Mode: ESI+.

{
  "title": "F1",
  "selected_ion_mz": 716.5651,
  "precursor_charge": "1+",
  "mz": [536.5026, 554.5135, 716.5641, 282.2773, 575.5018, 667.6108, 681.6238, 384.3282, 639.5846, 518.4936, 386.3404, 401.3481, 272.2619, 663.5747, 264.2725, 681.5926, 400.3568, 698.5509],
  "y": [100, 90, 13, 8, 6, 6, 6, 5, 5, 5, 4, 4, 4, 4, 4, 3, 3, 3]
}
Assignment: The ion is C40H78NO9+. (p = 0.99). tR 645 s.
Assigned peaks: 384.3282 C26H42NO+; 518.4936 C34H64NO2+; 536.5026 C34H66NO3+; 554.5135 C34H68NO4+; 575.5018 C37H67O4+; 716.5641 C40H78NO9+ precursor

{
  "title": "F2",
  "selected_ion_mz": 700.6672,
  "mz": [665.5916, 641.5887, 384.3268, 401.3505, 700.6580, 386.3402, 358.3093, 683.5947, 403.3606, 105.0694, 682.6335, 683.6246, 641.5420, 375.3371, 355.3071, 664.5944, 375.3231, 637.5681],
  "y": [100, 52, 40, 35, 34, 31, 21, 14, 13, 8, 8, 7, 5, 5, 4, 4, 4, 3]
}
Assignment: Unknown. tR 707 s.

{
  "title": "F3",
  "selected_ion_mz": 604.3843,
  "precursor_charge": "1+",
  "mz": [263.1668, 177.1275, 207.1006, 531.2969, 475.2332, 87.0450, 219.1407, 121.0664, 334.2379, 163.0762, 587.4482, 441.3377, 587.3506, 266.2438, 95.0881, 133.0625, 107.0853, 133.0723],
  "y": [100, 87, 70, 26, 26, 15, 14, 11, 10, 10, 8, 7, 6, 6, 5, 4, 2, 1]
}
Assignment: The ion is C34H54NO8+. (p = 0.98). tR 659 s.
Assigned peaks: 87.0450 C4H7O2+; 121.0664 C8H9O+; 163.0762 C10H11O2+; 177.1275 C12H17O+; 207.1006 C12H15O3+; 334.2379 C20H32NO3+; 441.3377 C29H45O3+; 475.2332 C26H35O8+; 531.2969 C30H43O8+ (loss of C4H11N)

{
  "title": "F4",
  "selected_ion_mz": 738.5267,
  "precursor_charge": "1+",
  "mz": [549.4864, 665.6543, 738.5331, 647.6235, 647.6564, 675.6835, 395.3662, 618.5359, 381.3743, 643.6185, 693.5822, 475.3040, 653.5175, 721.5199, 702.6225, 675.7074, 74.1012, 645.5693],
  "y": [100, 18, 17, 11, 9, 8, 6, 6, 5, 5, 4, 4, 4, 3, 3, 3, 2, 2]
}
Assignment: Level 3: PG 32:1 | C38H73O10P | [M+NH4]+. Sum composition; the individual chains are not resolved. tR 683 s.
Assigned peaks: 381.3743 C25H49O2+; 395.3662 C29H47+; 475.3040 C21H48O9P+; 549.4864 C35H65O4+; 738.5331 C38H77NO10P+ precursor

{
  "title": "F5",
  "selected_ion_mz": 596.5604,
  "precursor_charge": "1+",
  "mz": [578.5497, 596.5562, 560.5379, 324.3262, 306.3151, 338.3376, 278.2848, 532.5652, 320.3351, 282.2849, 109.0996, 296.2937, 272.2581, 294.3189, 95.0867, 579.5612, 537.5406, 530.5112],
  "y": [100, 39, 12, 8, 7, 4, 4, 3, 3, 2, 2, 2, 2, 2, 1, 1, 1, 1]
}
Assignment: Lipid Cer 37:1;O3 (C37H73NO4, [M+H]+); chains and positions are not fixed. (p = 0.94). tR 697 s.
Assigned peaks: 306.3151 C21H40N+; 324.3262 C21H42NO+; 560.5379 C37H70NO2+ (loss of 2 H2O); 578.5497 C37H72NO3+ (loss of H2O); 596.5562 C37H74NO4+ precursor

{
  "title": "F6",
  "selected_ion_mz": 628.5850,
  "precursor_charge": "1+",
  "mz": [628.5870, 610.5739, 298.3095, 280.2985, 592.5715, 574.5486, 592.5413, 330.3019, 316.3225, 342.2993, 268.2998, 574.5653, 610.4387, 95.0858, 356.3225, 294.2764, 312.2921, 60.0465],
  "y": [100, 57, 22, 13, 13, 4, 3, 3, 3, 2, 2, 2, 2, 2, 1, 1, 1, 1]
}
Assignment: Lipid Cer 38:0;O4 (C38H77NO5, [M+H]+); chains and positions are not fixed. (p = 0.94). tR 705 s.
Assigned peaks: 280.2985 C19H38N+; 298.3095 C19H40NO+; 316.3225 C19H42NO2+; 330.3019 C19H40NO3+; 342.2993 C20H40NO3+; 592.5715 C38H74NO3+ (loss of 2 H2O); 610.5739 C38H76NO4+ (loss of H2O); 628.5870 C38H78NO5+ precursor

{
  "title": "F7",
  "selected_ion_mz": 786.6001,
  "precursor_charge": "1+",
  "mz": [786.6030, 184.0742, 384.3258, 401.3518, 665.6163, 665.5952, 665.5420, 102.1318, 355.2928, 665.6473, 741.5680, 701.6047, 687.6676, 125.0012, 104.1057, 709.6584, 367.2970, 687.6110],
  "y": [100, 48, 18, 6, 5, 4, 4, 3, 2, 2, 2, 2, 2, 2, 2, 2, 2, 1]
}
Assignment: Lipid: PC 36:2 (C44H84NO8P, [M+H]+). Only the total of carbons and double bonds is known. tR 667 s.
Assigned peaks: 184.0742 C5H15NO4P+; 384.3258 C26H42NO+; 665.6473 C43H85O4+; 786.6030 C44H85NO8P+ precursor

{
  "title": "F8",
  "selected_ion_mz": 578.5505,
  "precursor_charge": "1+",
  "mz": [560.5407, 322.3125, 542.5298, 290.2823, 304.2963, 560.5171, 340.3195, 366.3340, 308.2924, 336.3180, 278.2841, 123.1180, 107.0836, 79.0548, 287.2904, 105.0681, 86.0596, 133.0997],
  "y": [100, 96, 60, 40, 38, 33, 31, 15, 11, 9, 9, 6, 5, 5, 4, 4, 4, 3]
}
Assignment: The ion is C37H72NO3+. (p = 0.99). tR 694 s.
Assigned peaks: 79.0548 C6H7+; 123.1180 C9H15+; 278.2841 C19H36N+; 322.3125 C21H40NO+; 340.3195 C21H42NO2+; 542.5298 C37H68NO+ (loss of 2 H2O); 560.5171 C37H68O3+•; 560.5407 C37H70NO2+ (loss of H2O)

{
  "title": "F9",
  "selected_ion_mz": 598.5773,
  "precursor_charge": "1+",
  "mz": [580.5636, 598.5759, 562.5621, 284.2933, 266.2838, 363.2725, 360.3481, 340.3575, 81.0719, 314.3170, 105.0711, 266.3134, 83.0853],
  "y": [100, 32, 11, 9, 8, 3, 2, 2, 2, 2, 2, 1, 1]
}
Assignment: Ion C37H76NO4+, likely [M+H]+ of C37H75NO4; structure open. Likely class: Sphingolipids. (p = 0.99). tR 726 s.
Assigned peaks: 266.2838 C18H36N+; 284.2933 C18H38NO+; 580.5636 C37H74NO3+ (loss of H2O); 598.5759 C37H76NO4+ precursor

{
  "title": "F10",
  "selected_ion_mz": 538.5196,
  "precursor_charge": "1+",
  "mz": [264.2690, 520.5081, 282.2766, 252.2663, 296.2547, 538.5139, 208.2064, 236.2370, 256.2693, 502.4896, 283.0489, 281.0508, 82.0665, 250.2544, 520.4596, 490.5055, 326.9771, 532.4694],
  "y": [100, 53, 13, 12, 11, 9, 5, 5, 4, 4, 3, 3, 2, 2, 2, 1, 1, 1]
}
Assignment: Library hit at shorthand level: Cer 18:1;O2/16:0 | C34H67NO3 | [M+H]+. Double-bond positions are not determined. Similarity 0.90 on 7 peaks. tR 679 s.
Assigned peaks: 264.2690 C18H34N+; 520.5081 C34H66NO2+ (loss of H2O)

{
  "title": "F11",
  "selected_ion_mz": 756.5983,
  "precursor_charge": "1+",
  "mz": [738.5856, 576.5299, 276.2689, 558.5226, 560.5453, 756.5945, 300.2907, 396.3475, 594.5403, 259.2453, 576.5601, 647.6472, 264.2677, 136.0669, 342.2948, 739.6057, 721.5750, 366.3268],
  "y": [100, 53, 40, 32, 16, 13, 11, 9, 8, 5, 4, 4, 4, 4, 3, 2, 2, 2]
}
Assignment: Ion C43H82NO9+, likely [M+H]+ of C43H81NO9; structure open. (p = 0.98). tR 673 s.
Assigned peaks: 276.2689 C19H34N+; 300.2907 C18H38NO2+; 396.3475 C24H46NO3+; 560.5453 C37H70NO2+; 576.5299 C41H68O+•; 738.5856 C43H80NO8+ (loss of H2O); 756.5945 C43H82NO9+ precursor

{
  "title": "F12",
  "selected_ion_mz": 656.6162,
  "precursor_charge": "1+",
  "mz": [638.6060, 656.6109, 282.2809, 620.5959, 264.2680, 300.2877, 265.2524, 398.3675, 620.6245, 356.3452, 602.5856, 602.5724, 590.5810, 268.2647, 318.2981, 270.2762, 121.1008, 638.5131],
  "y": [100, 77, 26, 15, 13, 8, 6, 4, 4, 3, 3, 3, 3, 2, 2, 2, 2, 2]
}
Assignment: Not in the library, but it fragments like Cer 40:1;O2 offset by +34.0055 = +H2O2. Ion C40H82NO5+, neutral C40H81NO5. Most simply two hydroxyls across a double bond, position undetermined. The link is tentative. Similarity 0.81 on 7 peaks. tR 759 s.
Assigned peaks: 121.1008 C9H13+; 264.2680 C18H34N+; 282.2809 C18H36NO+; 620.5959 C40H78NO3+ (loss of 2 H2O); 638.6060 C40H80NO4+ (loss of H2O)

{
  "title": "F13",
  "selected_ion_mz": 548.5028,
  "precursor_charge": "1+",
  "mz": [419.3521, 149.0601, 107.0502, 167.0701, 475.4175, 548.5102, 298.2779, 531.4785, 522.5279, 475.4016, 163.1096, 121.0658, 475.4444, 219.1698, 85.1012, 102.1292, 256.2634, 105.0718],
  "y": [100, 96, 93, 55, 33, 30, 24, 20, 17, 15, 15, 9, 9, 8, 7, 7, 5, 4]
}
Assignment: The ion is C35H66NO3+. (p = 0.99). tR 694 s.
Assigned peaks: 85.1012 C6H13+; 107.0502 C7H7O+; 121.0658 C8H9O+; 149.0601 C9H9O2+; 167.0701 C9H11O3+; 256.2634 C16H34NO+; 419.3521 C27H47O3+; 475.4175 C31H55O3+ (loss of C4H11N); 531.4785 C35H63O3+ (loss of NH3); 548.5102 C35H66NO3+ precursor

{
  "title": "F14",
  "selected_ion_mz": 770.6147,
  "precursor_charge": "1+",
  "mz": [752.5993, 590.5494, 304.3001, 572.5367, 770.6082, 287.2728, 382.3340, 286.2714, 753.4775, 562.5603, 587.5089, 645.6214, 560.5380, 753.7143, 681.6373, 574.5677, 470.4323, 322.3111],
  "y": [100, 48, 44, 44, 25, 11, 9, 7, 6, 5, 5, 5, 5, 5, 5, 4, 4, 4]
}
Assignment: Ion C44H84NO9+, likely [M+H]+ of C44H83NO9; structure open. Likely class: Sphingolipids. (p = 0.96). tR 684 s.
Assigned peaks: 287.2728 C21H35+; 304.3001 C21H38N+; 322.3111 C21H40NO+; 382.3340 C23H44NO3+; 560.5380 C37H70NO2+; 562.5603 C37H72NO2+; 590.5494 C38H72NO3+; 645.6214 C43H81O3+; 752.5993 C44H82NO8+ (loss of H2O); 770.6082 C44H84NO9+ precursor

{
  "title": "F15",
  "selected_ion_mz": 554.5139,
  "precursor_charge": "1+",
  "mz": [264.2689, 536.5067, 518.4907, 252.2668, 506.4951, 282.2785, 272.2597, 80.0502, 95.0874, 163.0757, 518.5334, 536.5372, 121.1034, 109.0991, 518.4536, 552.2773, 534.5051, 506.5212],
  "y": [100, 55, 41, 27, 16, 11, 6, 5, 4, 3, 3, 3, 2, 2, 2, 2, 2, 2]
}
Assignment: Ion C34H68NO4+, likely [M+H]+ of C34H67NO4; structure open. (p = 0.97). tR 667 s.
Assigned peaks: 80.0502 C5H6N+; 264.2689 C18H34N+; 272.2597 C16H34NO2+; 282.2785 C18H36NO+; 506.4951 C33H64NO2+ (loss of CH4O2); 518.4907 C34H64NO2+ (loss of 2 H2O); 536.5067 C34H66NO3+ (loss of H2O)

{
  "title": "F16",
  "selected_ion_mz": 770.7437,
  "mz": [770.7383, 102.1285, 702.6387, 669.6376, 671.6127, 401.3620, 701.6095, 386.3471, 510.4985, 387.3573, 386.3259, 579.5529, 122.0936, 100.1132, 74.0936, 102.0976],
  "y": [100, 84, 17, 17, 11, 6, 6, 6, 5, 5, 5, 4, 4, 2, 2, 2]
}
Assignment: No annotation. tR 744 s.

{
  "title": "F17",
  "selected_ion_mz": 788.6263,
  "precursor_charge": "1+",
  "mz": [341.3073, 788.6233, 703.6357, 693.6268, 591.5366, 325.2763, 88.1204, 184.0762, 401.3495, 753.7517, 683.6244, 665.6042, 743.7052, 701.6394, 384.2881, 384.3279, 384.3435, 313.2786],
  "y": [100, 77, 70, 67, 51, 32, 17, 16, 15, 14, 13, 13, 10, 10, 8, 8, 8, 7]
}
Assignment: The ion is best explained as C44H86NO10+. tR 689 s.
Assigned peaks: 184.0762 C12H10NO+; 325.2763 C20H37O3+; 341.3073 C21H41O3+; 384.3279 C26H42NO+; 591.5366 C38H71O4+; 665.6042 C42H81O5+; 683.6244 C42H83O6+; 788.6233 C44H86NO10+ precursor

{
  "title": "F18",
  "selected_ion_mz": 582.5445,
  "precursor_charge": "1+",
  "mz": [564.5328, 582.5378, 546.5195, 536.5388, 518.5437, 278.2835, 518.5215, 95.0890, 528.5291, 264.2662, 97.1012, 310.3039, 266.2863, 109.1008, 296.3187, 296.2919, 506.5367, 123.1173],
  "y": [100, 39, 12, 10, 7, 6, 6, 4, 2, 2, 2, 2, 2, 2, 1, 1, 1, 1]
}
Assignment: Ion C36H72NO4+, likely [M+H]+ of C36H71NO4; structure open. (p = 0.95). tR 678 s.
Assigned peaks: 278.2835 C19H36N+; 536.5388 C35H70NO2+ (loss of CH2O2); 564.5328 C36H70NO3+ (loss of H2O)

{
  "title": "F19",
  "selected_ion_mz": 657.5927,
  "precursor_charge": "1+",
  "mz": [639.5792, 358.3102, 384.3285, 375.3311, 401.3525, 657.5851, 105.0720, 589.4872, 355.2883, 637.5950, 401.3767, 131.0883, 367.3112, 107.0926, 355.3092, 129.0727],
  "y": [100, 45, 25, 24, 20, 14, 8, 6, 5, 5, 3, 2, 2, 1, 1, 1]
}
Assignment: Ion C42H77N2O3+, likely [M+H]+ of C42H76N2O3; structure open. (p = 0.84). tR 659 s.
Assigned peaks: 358.3102 C24H40NO+; 384.3285 C26H42NO+; 401.3525 C26H45N2O+; 639.5792 C42H75N2O2+ (loss of H2O)

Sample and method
Source given for the study: unidentified soil organisms
Mass spectrometer: TripleTOF 5600
Study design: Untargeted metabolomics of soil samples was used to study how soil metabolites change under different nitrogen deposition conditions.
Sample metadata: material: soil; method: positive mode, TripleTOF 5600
Data set: Nitrogen deposition soil samples
